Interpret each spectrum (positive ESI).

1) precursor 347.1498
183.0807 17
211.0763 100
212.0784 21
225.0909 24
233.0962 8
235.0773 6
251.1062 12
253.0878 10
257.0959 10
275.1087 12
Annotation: Likely formula C19H22O6 ([M+H]+, ion C19H23O6+). (p = 0.91). Retention time: 3.4 min.
Chance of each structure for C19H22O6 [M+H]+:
  Oc1ccc2cc1-c1cc(ccc1O)CC(O)C(O)CC(O)C(O)C2 35%
  Oc1ccc2cc1-c1cc(ccc1O)CC(O)C(O)C(O)CC(O)C2 11%
  not listed 54%
Assigned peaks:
  m/z 183.0807 C13H11O+
  m/z 211.0763 C14H11O2+
  m/z 225.0909 C15H13O2+
  m/z 233.0962 C17H13O+
  m/z 235.0773 C16H11O2+
  m/z 251.1062 C17H15O2+
  m/z 253.0878 C16H13O3+
  m/z 257.0959 C19H13O+
  m/z 275.1087 C19H15O2+

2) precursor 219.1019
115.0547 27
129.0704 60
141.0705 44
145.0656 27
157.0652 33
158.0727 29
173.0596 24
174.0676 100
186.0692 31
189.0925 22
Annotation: Composition C13H15O3+; not identified further. (p = 1.00). Retention time: 3.8 min.
Assigned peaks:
  m/z 115.0547 C9H7+
  m/z 129.0704 C10H9+
  m/z 141.0705 C11H9+
  m/z 145.0656 C10H9O+
  m/z 157.0652 C11H9O+
  m/z 173.0596 C11H9O2+
  m/z 189.0925 C12H13O2+

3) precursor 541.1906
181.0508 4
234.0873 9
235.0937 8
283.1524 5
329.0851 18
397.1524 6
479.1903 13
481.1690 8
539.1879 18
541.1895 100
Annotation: Likely formula C23H34O13 ([M+Na]+, ion C23H34NaO13+). (p = 0.98). Retention time: 3.6 min.
Chance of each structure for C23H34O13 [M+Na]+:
  COc1cc(CCCO)cc(OC)c1OC1OC(COC(=O)CC(C)(O)CC(=O)O)C(O)C(O)C1O (in silico) 15%
  not listed 85%
Assigned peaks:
  m/z 181.0508 C9H9O4+
  m/z 235.0937 C11H16NaO4+
  m/z 479.1903 C22H32NaO10+
  m/z 481.1690 C21H30NaO11+

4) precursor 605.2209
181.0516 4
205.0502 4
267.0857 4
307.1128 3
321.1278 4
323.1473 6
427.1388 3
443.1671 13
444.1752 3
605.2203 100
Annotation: Likely formula C28H38O13 ([M+Na]+, ion C28H38NaO13+). (p = 0.95). Retention time: 3.5 min.
Chance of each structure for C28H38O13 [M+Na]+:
  Lyoniresinol 9'-glucoside, COc1cc(C2c3c(cc(OC)c(O)c3OC)CC(CO)C2COC2OC(CO)C(O)C(O)C2O)cc(OC)c1O 21%
  5,5'-Dimethoxylariciresinol 4-O-glucoside, COc1cc(CC2COC(c3cc(OC)c(OC4OC(CO)C(O)C(O)C4O)c(OC)c3)C2CO)cc(OC)c1O 12%
  Tortoside B (Manglieside E), COc1cc(C2OCC(Cc3cc(OC)c(OC4OC(CO)C(O)C(O)C4O)c(OC)c3)C2CO)cc(OC)c1O 10%
  COc1cc(C2CC(CO)C(Cc3cc(OC)c(OC4OC(CO)C(O)C(O)C4O)c(OC)c3)O2)cc(OC)c1O 7%
  not listed 50%
Assigned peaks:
  m/z 181.0516 C9H9O4+
  m/z 205.0502 C11H9O4+
  m/z 427.1388 C21H24NaO8+
  m/z 443.1671 C22H28NaO8+

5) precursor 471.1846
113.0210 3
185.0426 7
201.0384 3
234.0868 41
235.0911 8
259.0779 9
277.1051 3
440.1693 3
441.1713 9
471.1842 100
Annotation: Likely formula C20H32O11 ([M+Na]+, ion C20H32NaO11+). (p = 0.97). Retention time: 3.4 min.
Chance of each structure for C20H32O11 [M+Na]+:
  COc1cc(CCCO)cc(OC)c1OC(CO)COC1OC(CO)C(O)C(O)C1O (in silico) 19%
  COc1cc(OC(CO)COC2OC(CO)C(O)C(O)C2O)c(OC)cc1CCCO 13%
  not listed 68%
Assigned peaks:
  m/z 113.0210 C3H6NaO3+
  m/z 185.0426 C6H10NaO5+
  m/z 277.1051 C13H18NaO5+
  m/z 441.1713 C19H30NaO10+
  m/z 471.1842 precursor

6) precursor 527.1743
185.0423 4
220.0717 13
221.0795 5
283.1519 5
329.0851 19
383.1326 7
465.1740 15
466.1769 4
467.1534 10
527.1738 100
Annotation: Likely formula C22H32O13 ([M+Na]+, ion C22H32NaO13+). Class: Saccharolipids. (p = 0.96). Retention time: 3.4 min.
Chance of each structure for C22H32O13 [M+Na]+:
  COc1cc(CCO)cc(OC)c1OC1OC(COC(=O)CC(C)(O)CC(=O)O)C(O)C(O)C1O (in silico) 10%
  COc1cc(CC(O)CO)ccc1OC1OC(COC(=O)CC(C)(O)CC(=O)O)C(O)C(O)C1O (in silico) 4%
  not listed 86%
Assigned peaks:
  m/z 185.0423 C6H10NaO5+
  m/z 465.1740 C21H30NaO10+
  m/z 467.1534 C20H28NaO11+
  m/z 527.1738 precursor

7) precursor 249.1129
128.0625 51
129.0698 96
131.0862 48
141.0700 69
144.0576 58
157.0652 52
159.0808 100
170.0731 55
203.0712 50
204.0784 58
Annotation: Composition C14H17O4+; not identified further. (p = 1.00). Retention time: 3.7 min.
Assigned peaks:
  m/z 129.0698 C10H9+
  m/z 131.0862 C10H11+
  m/z 141.0700 C11H9+
  m/z 157.0652 C11H9O+
  m/z 159.0808 C11H11O+
  m/z 203.0712 C12H11O3+

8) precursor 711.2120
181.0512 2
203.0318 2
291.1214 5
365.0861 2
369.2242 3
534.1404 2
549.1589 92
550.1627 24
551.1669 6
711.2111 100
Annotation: Likely formula C30H40O18 ([M+Na]+, ion C30H40NaO18+). Class: Tannins. (p = 0.96). Retention time: 3.8 min.
Chance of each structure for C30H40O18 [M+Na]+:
  COc1cc(OC2OC(COC(=O)c3cc(OC)c(OC4OC(CO)C(O)C(O)C4O)c(OC)c3)C(O)C(O)C2O)cc(OC)c1OC (in silico) 13%
  COc1cc(C(=O)OCC2OC(Oc3c(OC)cc(CO)cc3OC)C(O)C(O)C2O)cc(OC)c1OC1OC(CO)C(O)C(O)C1O (in silico) 10%
  not listed 77%
Assigned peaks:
  m/z 549.1589 C24H30NaO13+
  m/z 711.2111 precursor

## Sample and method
Species: Homo sapiens
Mass spectrometer: maXis
Study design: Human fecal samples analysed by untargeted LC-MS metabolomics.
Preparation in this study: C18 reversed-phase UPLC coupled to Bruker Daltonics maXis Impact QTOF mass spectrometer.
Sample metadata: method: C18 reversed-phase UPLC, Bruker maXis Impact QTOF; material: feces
Study: ONR - Human- QTOF
